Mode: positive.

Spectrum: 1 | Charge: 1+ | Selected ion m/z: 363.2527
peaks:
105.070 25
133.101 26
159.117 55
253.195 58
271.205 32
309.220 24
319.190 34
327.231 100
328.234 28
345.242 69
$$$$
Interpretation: Ion formula C22H35O4+; adduct and structure open. Likely class: Steroids and steroid derivatives. RT = 3.6 min.
Peaks:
  105.070 C8H9+
  133.101 C10H13+
  159.117 C12H15+
  253.195 C19H25+ (loss of C3H10O4)
  271.205 C19H27O+ (loss of C3H8O3)
  309.220 C22H29O+ (loss of 3 H2O)
  319.190 C19H27O4+ (loss of C3H8)
  327.231 C22H31O2+ (loss of 2 H2O)
  345.242 C22H33O3+ (loss of H2O)

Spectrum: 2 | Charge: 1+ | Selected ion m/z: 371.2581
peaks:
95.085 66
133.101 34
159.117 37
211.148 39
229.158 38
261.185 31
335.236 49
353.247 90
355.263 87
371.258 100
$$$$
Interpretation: Ion formula C24H35O3+; adduct and structure open. Likely class: Steroids and steroid derivatives. RT = 3.6 min.
Peaks:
  95.085 C7H11+
  133.101 C10H13+
  159.117 C12H15+
  211.148 C16H19+ (loss of C8H16O3)
  229.158 C16H21O+ (loss of C8H14O2)
  261.185 C17H25O2+ (loss of C7H10O)
  335.236 C24H31O+ (loss of 2 H2O)
  353.247 C24H33O2+ (loss of H2O)
  371.258 C24H35O3+ (precursor)

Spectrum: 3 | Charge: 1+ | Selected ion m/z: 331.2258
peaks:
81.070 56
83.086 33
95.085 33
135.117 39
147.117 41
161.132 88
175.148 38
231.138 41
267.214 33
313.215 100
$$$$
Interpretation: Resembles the [M+H-H2O]+ spectrum of a known compound (CC(CC(=O)O)C1CCC2C3CC(O)C4CC(O)CCC4(C)C3CCC12C, m/z 361.2737); the precursor differs by -C2H6. Ion formula C21H31O3+. The link is tentative. RT = 3.6 min.
Peaks:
  95.085 C7H11+
  135.117 C10H15+ (loss of C11H16O3)
  147.117 C11H15+ (loss of C10H16O3)
  161.132 C12H17+ (loss of C9H14O3)
  175.148 C13H19+ (loss of C8H12O3)
  231.138 C15H19O2+ (loss of C6H12O)
  313.215 C21H29O2+ (loss of H2O)

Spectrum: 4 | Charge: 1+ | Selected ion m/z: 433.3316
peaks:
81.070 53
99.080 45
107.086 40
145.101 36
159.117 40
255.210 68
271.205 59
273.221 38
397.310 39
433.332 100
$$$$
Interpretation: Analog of 24-oxocholesterol (LMST01010133) (CC(C)C(=O)CCC(C)C1CCC2C3CC=C4CC(O)CCC4(C)C3CCC12C); mass difference +31.9898, +O2. Ion C27H45O4+, neutral C27H44O4. The link is tentative. RT = 3.6 min.
Peaks:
  81.070 C6H9+
  107.086 C8H11+
  145.101 C11H13+
  159.117 C12H15+
  255.210 C19H27+ (loss of C8H18O4)
  271.205 C19H27O+ (loss of C8H18O3)
  273.221 C19H29O+ (loss of C8H16O3)
  397.310 C27H41O2+ (loss of 2 H2O)
  433.332 C27H45O4+ (precursor)

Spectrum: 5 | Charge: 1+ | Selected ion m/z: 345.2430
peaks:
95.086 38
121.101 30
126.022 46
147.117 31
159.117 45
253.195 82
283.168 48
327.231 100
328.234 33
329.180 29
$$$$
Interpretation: Formula only (level 4): ion C22H33O3+; adduct uncertain. Possibly an in-source product of scan 1. RT = 3.6 min.
Peaks:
  95.086 C7H11+
  121.101 C9H13+
  147.117 C11H15+ (loss of C11H18O3)
  159.117 C12H15+ (loss of C10H18O3)
  253.195 C19H25+ (loss of C3H8O3)
  283.168 C19H23O2+ (loss of C3H10O)
  327.231 C22H31O2+ (loss of H2O)

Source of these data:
Organism or sample type: Mus musculus
MS platform: Q-Exactive
Preparation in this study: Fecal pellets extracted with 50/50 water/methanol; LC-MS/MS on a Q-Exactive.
This injection: treatment: intermittent hypoxia (IHH); material: feces; extract: 50/50 water/methanol; dose: 8 weeks; cage: 2; setting: In chamber; latitude and longitude as deposited: 32.84 N, 117.26 W; time: collection 14; medium: high-fat diet; genotype: LDLR knockout
Title: Mouse Fecal Metabolites
Repository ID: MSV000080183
